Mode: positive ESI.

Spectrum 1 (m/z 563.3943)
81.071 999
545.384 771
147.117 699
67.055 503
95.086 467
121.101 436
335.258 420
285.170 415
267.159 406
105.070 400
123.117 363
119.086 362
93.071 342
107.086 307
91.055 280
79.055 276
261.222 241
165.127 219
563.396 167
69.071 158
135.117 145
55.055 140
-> The ion is C33H55O7+. Collision energy 27.5.
Annotated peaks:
- m/z 55.055 C4H7+
- m/z 67.055 C5H7+
- m/z 69.071 C5H9+
- m/z 79.055 C6H7+
- m/z 81.071 C6H9+
- m/z 91.055 C7H7+
- m/z 93.071 C7H9+
- m/z 95.086 C7H11+
- m/z 105.070 C8H9+
- m/z 107.086 C8H11+
- m/z 119.086 C9H11+
- m/z 121.101 C9H13+
- m/z 123.117 C9H15+
- m/z 135.117 C10H15+
- m/z 147.117 C11H15+
- m/z 165.127 C11H17O+
- m/z 261.222 C18H29O+
- m/z 267.159 C15H23O4+
- m/z 285.170 C15H25O5+
- m/z 335.258 C21H35O3+
- m/z 545.384 C33H53O6+ loss of H2O
- m/z 563.396 C33H55O7+ (precursor)

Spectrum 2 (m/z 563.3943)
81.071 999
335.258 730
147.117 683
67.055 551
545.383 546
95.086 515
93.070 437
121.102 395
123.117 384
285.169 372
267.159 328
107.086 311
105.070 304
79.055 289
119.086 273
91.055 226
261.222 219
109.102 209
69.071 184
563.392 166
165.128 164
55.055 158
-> The ion is C33H55O7+. Collision energy 27.5.
Annotated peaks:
- m/z 55.055 C4H7+
- m/z 67.055 C5H7+
- m/z 69.071 C5H9+
- m/z 79.055 C6H7+
- m/z 81.071 C6H9+
- m/z 91.055 C7H7+
- m/z 93.070 C7H9+
- m/z 95.086 C7H11+
- m/z 105.070 C8H9+
- m/z 107.086 C8H11+
- m/z 109.102 C8H13+
- m/z 119.086 C9H11+
- m/z 121.102 C9H13+
- m/z 123.117 C9H15+
- m/z 147.117 C11H15+
- m/z 165.128 C11H17O+
- m/z 261.222 C18H29O+
- m/z 267.159 C15H23O4+
- m/z 285.169 C15H25O5+
- m/z 335.258 C21H35O3+
- m/z 545.383 C33H53O6+ loss of H2O
- m/z 563.392 C33H55O7+ (precursor)

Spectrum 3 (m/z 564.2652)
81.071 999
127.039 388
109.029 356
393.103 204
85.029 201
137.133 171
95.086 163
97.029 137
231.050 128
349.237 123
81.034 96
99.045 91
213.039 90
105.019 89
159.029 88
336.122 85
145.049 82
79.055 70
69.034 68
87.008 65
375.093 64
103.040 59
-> Ion C25H42NO13+, likely [M+NH4]+ of C25H38O13; structure open. Collision energy 27.5.
Annotated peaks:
- m/z 69.034 C4H5O+
- m/z 79.055 C6H7+
- m/z 81.034 C5H5O+
- m/z 81.071 C6H9+
- m/z 85.029 C4H5O2+
- m/z 87.008 C3H3O3+
- m/z 95.086 C7H11+
- m/z 97.029 C5H5O2+
- m/z 99.045 C5H7O2+
- m/z 103.040 C4H7O3+
- m/z 105.019 C3H5O4+
- m/z 109.029 C6H5O2+
- m/z 127.039 C6H7O3+
- m/z 137.133 C10H17+
- m/z 145.049 C6H9O4+
- m/z 159.029 C6H7O5+
- m/z 213.039 C9H9O6+
- m/z 231.050 C9H11O7+
- m/z 349.237 C21H33O4+
- m/z 375.093 C15H19O11+ loss of C10H23NO2
- m/z 393.103 C15H21O12+ loss of C10H21NO

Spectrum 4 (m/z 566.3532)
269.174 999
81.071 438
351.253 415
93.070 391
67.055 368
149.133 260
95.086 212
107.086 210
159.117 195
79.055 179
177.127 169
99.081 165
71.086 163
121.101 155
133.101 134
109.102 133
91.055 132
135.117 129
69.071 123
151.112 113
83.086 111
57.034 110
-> Ion C27H52NO11+, likely [M+NH4]+ of C27H48O11; structure open. Collision energy 27.5.
Annotated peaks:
- m/z 57.034 C3H5O+
- m/z 67.055 C5H7+
- m/z 69.071 C5H9+
- m/z 71.086 C5H11+
- m/z 79.055 C6H7+
- m/z 81.071 C6H9+
- m/z 83.086 C6H11+
- m/z 91.055 C7H7+
- m/z 93.070 C7H9+
- m/z 95.086 C7H11+
- m/z 99.081 C6H11O+
- m/z 107.086 C8H11+
- m/z 109.102 C8H13+
- m/z 121.101 C9H13+
- m/z 133.101 C10H13+
- m/z 135.117 C10H15+
- m/z 149.133 C11H17+
- m/z 151.112 C10H15O+
- m/z 159.117 C12H15+
- m/z 177.127 C12H17O+
- m/z 269.174 C15H25O4+

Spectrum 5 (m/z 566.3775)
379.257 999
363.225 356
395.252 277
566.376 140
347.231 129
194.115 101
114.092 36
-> No annotation. Collision energy 27.5.

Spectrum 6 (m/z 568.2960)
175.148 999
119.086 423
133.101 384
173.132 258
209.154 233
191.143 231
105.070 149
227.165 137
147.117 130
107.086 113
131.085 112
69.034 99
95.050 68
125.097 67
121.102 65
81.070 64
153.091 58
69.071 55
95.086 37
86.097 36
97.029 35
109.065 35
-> Ion C25H46NO13+, likely [M+NH4]+ of C25H42O13; structure open. Collision energy 27.5.
Annotated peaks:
- m/z 69.034 C4H5O+
- m/z 69.071 C5H9+
- m/z 81.070 C6H9+
- m/z 95.050 C6H7O+
- m/z 105.070 C8H9+
- m/z 107.086 C8H11+
- m/z 119.086 C9H11+
- m/z 121.102 C9H13+
- m/z 125.097 C8H13O+
- m/z 131.085 C10H11+
- m/z 133.101 C10H13+
- m/z 147.117 C11H15+
- m/z 153.091 C9H13O2+
- m/z 173.132 C13H17+
- m/z 175.148 C13H19+
- m/z 191.143 C13H19O+
- m/z 209.154 C13H21O2+
- m/z 227.165 C13H23O3+

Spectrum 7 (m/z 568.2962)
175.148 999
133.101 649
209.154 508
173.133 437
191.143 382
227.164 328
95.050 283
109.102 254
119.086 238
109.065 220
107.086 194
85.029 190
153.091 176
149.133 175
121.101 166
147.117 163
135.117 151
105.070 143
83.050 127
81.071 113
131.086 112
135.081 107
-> Ion C25H46NO13+, likely [M+NH4]+ of C25H42O13; structure open. Collision energy 27.5.
Annotated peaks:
- m/z 81.071 C6H9+
- m/z 83.050 C5H7O+
- m/z 85.029 C4H5O2+
- m/z 95.050 C6H7O+
- m/z 105.070 C8H9+
- m/z 107.086 C8H11+
- m/z 109.065 C7H9O+
- m/z 109.102 C8H13+
- m/z 119.086 C9H11+
- m/z 121.101 C9H13+
- m/z 131.086 C10H11+
- m/z 133.101 C10H13+
- m/z 135.081 C9H11O+
- m/z 135.117 C10H15+
- m/z 147.117 C11H15+
- m/z 149.133 C11H17+
- m/z 153.091 C9H13O2+
- m/z 173.133 C13H17+
- m/z 175.148 C13H19+
- m/z 191.143 C13H19O+
- m/z 209.154 C13H21O2+
- m/z 227.164 C13H23O3+

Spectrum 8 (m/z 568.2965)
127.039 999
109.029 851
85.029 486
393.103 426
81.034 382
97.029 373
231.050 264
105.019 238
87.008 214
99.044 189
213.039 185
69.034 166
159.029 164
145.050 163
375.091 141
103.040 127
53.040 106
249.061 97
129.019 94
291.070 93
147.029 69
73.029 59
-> Ion C25H46NO13+, likely [M+NH4]+ of C25H42O13; structure open. Collision energy 27.5.
Annotated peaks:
- m/z 53.040 C4H5+
- m/z 69.034 C4H5O+
- m/z 73.029 C3H5O2+
- m/z 81.034 C5H5O+
- m/z 85.029 C4H5O2+
- m/z 87.008 C3H3O3+
- m/z 97.029 C5H5O2+
- m/z 99.044 C5H7O2+
- m/z 103.040 C4H7O3+
- m/z 105.019 C3H5O4+
- m/z 109.029 C6H5O2+
- m/z 127.039 C6H7O3+
- m/z 129.019 C5H5O4+
- m/z 145.050 C6H9O4+
- m/z 147.029 C5H7O5+
- m/z 159.029 C6H7O5+
- m/z 213.039 C9H9O6+
- m/z 231.050 C9H11O7+
- m/z 249.061 C9H13O8+

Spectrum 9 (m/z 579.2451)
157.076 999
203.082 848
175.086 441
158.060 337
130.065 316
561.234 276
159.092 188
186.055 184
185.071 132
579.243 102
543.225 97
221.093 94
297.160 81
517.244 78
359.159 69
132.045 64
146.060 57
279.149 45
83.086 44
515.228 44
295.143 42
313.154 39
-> Ion C30H35N4O8+, likely [M+H]+ of C30H34N4O8; structure open. Collision energy 27.5.
Annotated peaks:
- m/z 83.086 C6H11+
- m/z 130.065 C9H8N+
- m/z 132.045 C8H6NO+
- m/z 146.060 C9H8NO+
- m/z 157.076 C10H9N2+
- m/z 158.060 C10H8NO+
- m/z 159.092 C10H11N2+
- m/z 175.086 C10H11N2O+
- m/z 185.071 C11H9N2O+
- m/z 186.055 C11H8NO2+
- m/z 203.082 C11H11N2O2+
- m/z 221.093 C11H13N2O3+
- m/z 279.149 C18H19N2O+
- m/z 297.160 C18H21N2O2+
- m/z 517.244 C29H33N4O5+ loss of CH2O3
- m/z 543.225 C30H31N4O6+ loss of 2 H2O
- m/z 561.234 C30H33N4O7+ loss of H2O
- m/z 579.243 C30H35N4O8+ (precursor)

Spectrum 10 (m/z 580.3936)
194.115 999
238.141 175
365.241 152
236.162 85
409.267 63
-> Not annotated. Collision energy 27.5.

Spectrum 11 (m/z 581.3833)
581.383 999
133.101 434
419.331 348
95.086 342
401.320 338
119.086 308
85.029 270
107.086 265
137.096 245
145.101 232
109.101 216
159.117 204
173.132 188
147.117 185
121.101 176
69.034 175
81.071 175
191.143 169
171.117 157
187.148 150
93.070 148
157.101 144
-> Best ion formula, uncertain: C36H53O6+. Collision energy 27.5.
Annotated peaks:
- m/z 69.034 C4H5O+
- m/z 81.071 C6H9+
- m/z 85.029 C4H5O2+
- m/z 93.070 C7H9+
- m/z 95.086 C7H11+
- m/z 107.086 C8H11+
- m/z 109.101 C8H13+
- m/z 119.086 C9H11+
- m/z 121.101 C9H13+
- m/z 133.101 C10H13+
- m/z 137.096 C9H13O+
- m/z 145.101 C11H13+
- m/z 147.117 C11H15+
- m/z 157.101 C12H13+
- m/z 159.117 C12H15+
- m/z 171.117 C13H15+
- m/z 173.132 C13H17+
- m/z 187.148 C14H19+
- m/z 191.143 C13H19O+
- m/z 401.320 C30H41+ loss of C6H12O6
- m/z 419.331 C30H43O+ loss of C6H10O5
- m/z 581.383 C36H53O6+ (precursor)

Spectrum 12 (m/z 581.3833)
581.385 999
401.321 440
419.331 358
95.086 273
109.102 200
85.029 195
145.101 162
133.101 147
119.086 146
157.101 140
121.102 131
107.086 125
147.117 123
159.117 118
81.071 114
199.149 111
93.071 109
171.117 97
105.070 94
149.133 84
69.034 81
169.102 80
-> Best ion formula, uncertain: C36H53O6+. Collision energy 27.5.
Annotated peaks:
- m/z 69.034 C4H5O+
- m/z 81.071 C6H9+
- m/z 85.029 C4H5O2+
- m/z 93.071 C7H9+
- m/z 95.086 C7H11+
- m/z 105.070 C8H9+
- m/z 107.086 C8H11+
- m/z 109.102 C8H13+
- m/z 119.086 C9H11+
- m/z 121.102 C9H13+
- m/z 133.101 C10H13+
- m/z 145.101 C11H13+
- m/z 147.117 C11H15+
- m/z 149.133 C11H17+
- m/z 157.101 C12H13+
- m/z 159.117 C12H15+
- m/z 169.102 C13H13+
- m/z 171.117 C13H15+
- m/z 199.149 C15H19+
- m/z 401.321 C30H41+ loss of C6H12O6
- m/z 419.331 C30H43O+ loss of C6H10O5
- m/z 581.385 C36H53O6+ (precursor)

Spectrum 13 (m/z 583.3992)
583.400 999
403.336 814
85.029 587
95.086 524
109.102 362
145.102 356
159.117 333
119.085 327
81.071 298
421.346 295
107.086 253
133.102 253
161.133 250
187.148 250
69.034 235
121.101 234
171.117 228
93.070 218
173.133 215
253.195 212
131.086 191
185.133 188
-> The ion is C36H55O6+. Likely class: Prenol lipids. Collision energy 27.5.
Annotated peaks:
- m/z 69.034 C4H5O+
- m/z 81.071 C6H9+
- m/z 85.029 C4H5O2+
- m/z 93.070 C7H9+
- m/z 95.086 C7H11+
- m/z 107.086 C8H11+
- m/z 109.102 C8H13+
- m/z 119.085 C9H11+
- m/z 121.101 C9H13+
- m/z 131.086 C10H11+
- m/z 133.102 C10H13+
- m/z 145.102 C11H13+
- m/z 159.117 C12H15+
- m/z 161.133 C12H17+
- m/z 171.117 C13H15+
- m/z 173.133 C13H17+
- m/z 185.133 C14H17+
- m/z 187.148 C14H19+
- m/z 253.195 C19H25+
- m/z 403.336 C30H43+ loss of C6H12O6
- m/z 421.346 C30H45O+ loss of C6H10O5
- m/z 583.400 C36H55O6+ (precursor)

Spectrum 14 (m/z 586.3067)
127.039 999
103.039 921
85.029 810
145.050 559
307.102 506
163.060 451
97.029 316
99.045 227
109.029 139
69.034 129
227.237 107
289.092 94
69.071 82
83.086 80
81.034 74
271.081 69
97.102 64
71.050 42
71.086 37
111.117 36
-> Ion C25H48NO14+, likely [M+NH4]+ of C25H44O14; structure open. Collision energy 27.5.
Annotated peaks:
- m/z 69.034 C4H5O+
- m/z 69.071 C5H9+
- m/z 71.050 C4H7O+
- m/z 81.034 C5H5O+
- m/z 83.086 C6H11+
- m/z 85.029 C4H5O2+
- m/z 97.029 C5H5O2+
- m/z 97.102 C7H13+
- m/z 99.045 C5H7O2+
- m/z 103.039 C4H7O3+
- m/z 109.029 C6H5O2+
- m/z 127.039 C6H7O3+
- m/z 145.050 C6H9O4+
- m/z 163.060 C6H11O5+
- m/z 227.237 C15H31O+
- m/z 271.081 C12H15O7+
- m/z 289.092 C12H17O8+
- m/z 307.102 C12H19O9+

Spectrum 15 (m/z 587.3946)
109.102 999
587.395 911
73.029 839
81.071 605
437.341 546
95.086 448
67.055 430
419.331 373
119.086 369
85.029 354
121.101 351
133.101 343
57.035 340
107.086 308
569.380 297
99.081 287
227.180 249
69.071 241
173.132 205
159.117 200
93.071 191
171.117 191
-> The ion is C35H55O7+. Collision energy 27.5.
Annotated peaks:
- m/z 57.035 C3H5O+
- m/z 67.055 C5H7+
- m/z 69.071 C5H9+
- m/z 73.029 C3H5O2+
- m/z 81.071 C6H9+
- m/z 85.029 C4H5O2+
- m/z 93.071 C7H9+
- m/z 95.086 C7H11+
- m/z 99.081 C6H11O+
- m/z 107.086 C8H11+
- m/z 109.102 C8H13+
- m/z 119.086 C9H11+
- m/z 121.101 C9H13+
- m/z 133.101 C10H13+
- m/z 159.117 C12H15+
- m/z 171.117 C13H15+
- m/z 173.132 C13H17+
- m/z 227.180 C17H23+
- m/z 419.331 C30H43O+ loss of C5H12O6
- m/z 437.341 C30H45O2+ loss of C5H10O5
- m/z 587.395 C35H55O7+ (precursor)

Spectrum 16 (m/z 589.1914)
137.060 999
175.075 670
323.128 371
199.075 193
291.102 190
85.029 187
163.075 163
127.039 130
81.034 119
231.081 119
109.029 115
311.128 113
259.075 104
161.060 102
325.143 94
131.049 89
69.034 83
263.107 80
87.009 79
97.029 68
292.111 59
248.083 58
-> The ion is C29H33O13+. Collision energy 27.5.
Annotated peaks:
- m/z 69.034 C4H5O+
- m/z 81.034 C5H5O+
- m/z 85.029 C4H5O2+
- m/z 87.009 C3H3O3+
- m/z 97.029 C5H5O2+
- m/z 109.029 C6H5O2+
- m/z 127.039 C6H7O3+
- m/z 131.049 C9H7O+
- m/z 137.060 C8H9O2+
- m/z 161.060 C10H9O2+
- m/z 163.075 C10H11O2+
- m/z 175.075 C11H11O2+
- m/z 199.075 C13H11O2+
- m/z 231.081 C17H11O+
- m/z 259.075 C18H11O2+
- m/z 263.107 C18H15O2+
- m/z 291.102 C19H15O3+
- m/z 311.128 C19H19O4+
- m/z 323.128 C20H19O4+
- m/z 325.143 C20H21O4+

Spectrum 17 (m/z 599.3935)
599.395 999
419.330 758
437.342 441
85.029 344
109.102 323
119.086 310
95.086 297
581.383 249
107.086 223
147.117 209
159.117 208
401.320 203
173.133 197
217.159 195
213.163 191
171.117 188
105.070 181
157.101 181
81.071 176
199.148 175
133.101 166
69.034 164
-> The ion is C36H55O7+. Collision energy 27.5.
Annotated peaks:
- m/z 69.034 C4H5O+
- m/z 81.071 C6H9+
- m/z 85.029 C4H5O2+
- m/z 95.086 C7H11+
- m/z 105.070 C8H9+
- m/z 107.086 C8H11+
- m/z 109.102 C8H13+
- m/z 119.086 C9H11+
- m/z 133.101 C10H13+
- m/z 147.117 C11H15+
- m/z 157.101 C12H13+
- m/z 159.117 C12H15+
- m/z 171.117 C13H15+
- m/z 173.133 C13H17+
- m/z 199.148 C15H19+
- m/z 213.163 C16H21+
- m/z 217.159 C15H21O+
- m/z 401.320 C30H41+ loss of C6H14O7
- m/z 419.330 C30H43O+ loss of C6H12O6
- m/z 437.342 C30H45O2+ loss of C6H10O5
- m/z 581.383 C36H53O6+ loss of H2O
- m/z 599.395 C36H55O7+ (precursor)

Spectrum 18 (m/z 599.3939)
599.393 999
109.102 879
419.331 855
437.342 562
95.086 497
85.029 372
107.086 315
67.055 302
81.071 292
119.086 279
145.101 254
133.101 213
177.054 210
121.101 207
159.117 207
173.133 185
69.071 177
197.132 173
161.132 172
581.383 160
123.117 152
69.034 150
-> The ion is C36H55O7+. Collision energy 27.5.
Annotated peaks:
- m/z 67.055 C5H7+
- m/z 69.034 C4H5O+
- m/z 69.071 C5H9+
- m/z 81.071 C6H9+
- m/z 85.029 C4H5O2+
- m/z 95.086 C7H11+
- m/z 107.086 C8H11+
- m/z 109.102 C8H13+
- m/z 119.086 C9H11+
- m/z 121.101 C9H13+
- m/z 123.117 C9H15+
- m/z 133.101 C10H13+
- m/z 145.101 C11H13+
- m/z 159.117 C12H15+
- m/z 161.132 C12H17+
- m/z 173.133 C13H17+
- m/z 177.054 C10H9O3+
- m/z 197.132 C15H17+
- m/z 419.331 C30H43O+ loss of C6H12O6
- m/z 437.342 C30H45O2+ loss of C6H10O5
- m/z 581.383 C36H53O6+ loss of H2O
- m/z 599.393 C36H55O7+ (precursor)

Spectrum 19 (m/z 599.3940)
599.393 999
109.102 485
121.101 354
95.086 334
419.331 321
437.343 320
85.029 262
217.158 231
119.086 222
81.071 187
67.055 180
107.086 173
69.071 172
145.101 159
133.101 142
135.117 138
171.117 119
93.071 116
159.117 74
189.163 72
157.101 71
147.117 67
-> The ion is C36H55O7+. Collision energy 27.5.
Annotated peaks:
- m/z 67.055 C5H7+
- m/z 69.071 C5H9+
- m/z 81.071 C6H9+
- m/z 85.029 C4H5O2+
- m/z 93.071 C7H9+
- m/z 95.086 C7H11+
- m/z 107.086 C8H11+
- m/z 109.102 C8H13+
- m/z 119.086 C9H11+
- m/z 121.101 C9H13+
- m/z 133.101 C10H13+
- m/z 135.117 C10H15+
- m/z 145.101 C11H13+
- m/z 147.117 C11H15+
- m/z 157.101 C12H13+
- m/z 159.117 C12H15+
- m/z 171.117 C13H15+
- m/z 189.163 C14H21+
- m/z 217.158 C15H21O+
- m/z 419.331 C30H43O+ loss of C6H12O6
- m/z 437.343 C30H45O2+ loss of C6H10O5
- m/z 599.393 C36H55O7+ (precursor)

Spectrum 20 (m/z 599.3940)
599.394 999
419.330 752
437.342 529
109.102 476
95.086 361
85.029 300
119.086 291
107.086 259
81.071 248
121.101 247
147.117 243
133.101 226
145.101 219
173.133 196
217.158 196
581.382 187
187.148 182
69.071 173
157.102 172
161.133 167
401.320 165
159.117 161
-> The ion is C36H55O7+. Collision energy 27.5.
Annotated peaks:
- m/z 69.071 C5H9+
- m/z 81.071 C6H9+
- m/z 85.029 C4H5O2+
- m/z 95.086 C7H11+
- m/z 107.086 C8H11+
- m/z 109.102 C8H13+
- m/z 119.086 C9H11+
- m/z 121.101 C9H13+
- m/z 133.101 C10H13+
- m/z 145.101 C11H13+
- m/z 147.117 C11H15+
- m/z 157.102 C12H13+
- m/z 159.117 C12H15+
- m/z 161.133 C12H17+
- m/z 173.133 C13H17+
- m/z 187.148 C14H19+
- m/z 217.158 C15H21O+
- m/z 401.320 C30H41+ loss of C6H14O7
- m/z 419.330 C30H43O+ loss of C6H12O6
- m/z 437.342 C30H45O2+ loss of C6H10O5
- m/z 599.394 C36H55O7+ (precursor)

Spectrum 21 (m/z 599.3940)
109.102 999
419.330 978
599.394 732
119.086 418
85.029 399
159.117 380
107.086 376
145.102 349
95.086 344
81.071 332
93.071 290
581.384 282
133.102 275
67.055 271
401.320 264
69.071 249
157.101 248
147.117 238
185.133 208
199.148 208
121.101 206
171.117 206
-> The ion is C36H55O7+. Collision energy 27.5.
Annotated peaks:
- m/z 67.055 C5H7+
- m/z 69.071 C5H9+
- m/z 81.071 C6H9+
- m/z 85.029 C4H5O2+
- m/z 93.071 C7H9+
- m/z 95.086 C7H11+
- m/z 107.086 C8H11+
- m/z 109.102 C8H13+
- m/z 119.086 C9H11+
- m/z 121.101 C9H13+
- m/z 133.102 C10H13+
- m/z 145.102 C11H13+
- m/z 147.117 C11H15+
- m/z 157.101 C12H13+
- m/z 159.117 C12H15+
- m/z 171.117 C13H15+
- m/z 185.133 C14H17+
- m/z 199.148 C15H19+
- m/z 401.320 C30H41+ loss of C6H14O7
- m/z 419.330 C30H43O+ loss of C6H12O6
- m/z 581.384 C36H53O6+ loss of H2O
- m/z 599.394 C36H55O7+ (precursor)

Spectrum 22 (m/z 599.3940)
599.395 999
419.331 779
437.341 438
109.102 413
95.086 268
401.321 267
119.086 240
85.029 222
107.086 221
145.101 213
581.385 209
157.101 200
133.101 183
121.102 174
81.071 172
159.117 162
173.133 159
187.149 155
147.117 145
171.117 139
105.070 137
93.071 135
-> The ion is C36H55O7+. Collision energy 27.5.
Annotated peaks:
- m/z 81.071 C6H9+
- m/z 85.029 C4H5O2+
- m/z 93.071 C7H9+
- m/z 95.086 C7H11+
- m/z 105.070 C8H9+
- m/z 107.086 C8H11+
- m/z 109.102 C8H13+
- m/z 119.086 C9H11+
- m/z 121.102 C9H13+
- m/z 133.101 C10H13+
- m/z 145.101 C11H13+
- m/z 147.117 C11H15+
- m/z 157.101 C12H13+
- m/z 159.117 C12H15+
- m/z 171.117 C13H15+
- m/z 173.133 C13H17+
- m/z 187.149 C14H19+
- m/z 401.321 C30H41+ loss of C6H14O7
- m/z 419.331 C30H43O+ loss of C6H12O6
- m/z 437.341 C30H45O2+ loss of C6H10O5
- m/z 581.385 C36H53O6+ loss of H2O
- m/z 599.395 C36H55O7+ (precursor)

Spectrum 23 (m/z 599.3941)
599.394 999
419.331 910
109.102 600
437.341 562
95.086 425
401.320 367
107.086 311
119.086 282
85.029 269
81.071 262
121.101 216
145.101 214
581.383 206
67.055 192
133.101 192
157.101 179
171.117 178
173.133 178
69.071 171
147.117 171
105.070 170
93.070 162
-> The ion is C36H55O7+. Collision energy 27.5.
Annotated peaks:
- m/z 67.055 C5H7+
- m/z 69.071 C5H9+
- m/z 81.071 C6H9+
- m/z 85.029 C4H5O2+
- m/z 93.070 C7H9+
- m/z 95.086 C7H11+
- m/z 105.070 C8H9+
- m/z 107.086 C8H11+
- m/z 109.102 C8H13+
- m/z 119.086 C9H11+
- m/z 121.101 C9H13+
- m/z 133.101 C10H13+
- m/z 145.101 C11H13+
- m/z 147.117 C11H15+
- m/z 157.101 C12H13+
- m/z 171.117 C13H15+
- m/z 173.133 C13H17+
- m/z 401.320 C30H41+ loss of C6H14O7
- m/z 419.331 C30H43O+ loss of C6H12O6
- m/z 437.341 C30H45O2+ loss of C6H10O5
- m/z 581.383 C36H53O6+ loss of H2O
- m/z 599.394 C36H55O7+ (precursor)

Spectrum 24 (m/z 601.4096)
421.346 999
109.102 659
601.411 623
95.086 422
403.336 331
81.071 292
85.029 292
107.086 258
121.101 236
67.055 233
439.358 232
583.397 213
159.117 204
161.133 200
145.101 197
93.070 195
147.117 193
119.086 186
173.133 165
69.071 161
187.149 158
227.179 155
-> The ion is C36H57O7+. Collision energy 27.5.
Annotated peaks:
- m/z 67.055 C5H7+
- m/z 69.071 C5H9+
- m/z 81.071 C6H9+
- m/z 85.029 C4H5O2+
- m/z 93.070 C7H9+
- m/z 95.086 C7H11+
- m/z 107.086 C8H11+
- m/z 109.102 C8H13+
- m/z 119.086 C9H11+
- m/z 121.101 C9H13+
- m/z 145.101 C11H13+
- m/z 147.117 C11H15+
- m/z 159.117 C12H15+
- m/z 161.133 C12H17+
- m/z 173.133 C13H17+
- m/z 187.149 C14H19+
- m/z 227.179 C17H23+
- m/z 403.336 C30H43+ loss of C6H14O7
- m/z 421.346 C30H45O+ loss of C6H12O6
- m/z 439.358 C30H47O2+ loss of C6H10O5
- m/z 601.411 C36H57O7+ (precursor)

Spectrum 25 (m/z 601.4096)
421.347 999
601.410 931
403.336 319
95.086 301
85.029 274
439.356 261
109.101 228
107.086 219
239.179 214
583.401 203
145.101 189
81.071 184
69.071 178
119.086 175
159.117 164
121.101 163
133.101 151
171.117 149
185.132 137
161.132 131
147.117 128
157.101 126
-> The ion is C36H57O7+. Collision energy 27.5.
Annotated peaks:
- m/z 69.071 C5H9+
- m/z 81.071 C6H9+
- m/z 85.029 C4H5O2+
- m/z 95.086 C7H11+
- m/z 107.086 C8H11+
- m/z 109.101 C8H13+
- m/z 119.086 C9H11+
- m/z 121.101 C9H13+
- m/z 133.101 C10H13+
- m/z 145.101 C11H13+
- m/z 147.117 C11H15+
- m/z 157.101 C12H13+
- m/z 159.117 C12H15+
- m/z 161.132 C12H17+
- m/z 171.117 C13H15+
- m/z 185.132 C14H17+
- m/z 239.179 C18H23+
- m/z 403.336 C30H43+ loss of C6H14O7
- m/z 421.347 C30H45O+ loss of C6H12O6
- m/z 439.356 C30H47O2+ loss of C6H10O5
- m/z 583.401 C36H55O6+ loss of H2O
- m/z 601.410 C36H57O7+ (precursor)

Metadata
Study organism: Astragalus membranaceus
Acquired on: Q Exactive
Study: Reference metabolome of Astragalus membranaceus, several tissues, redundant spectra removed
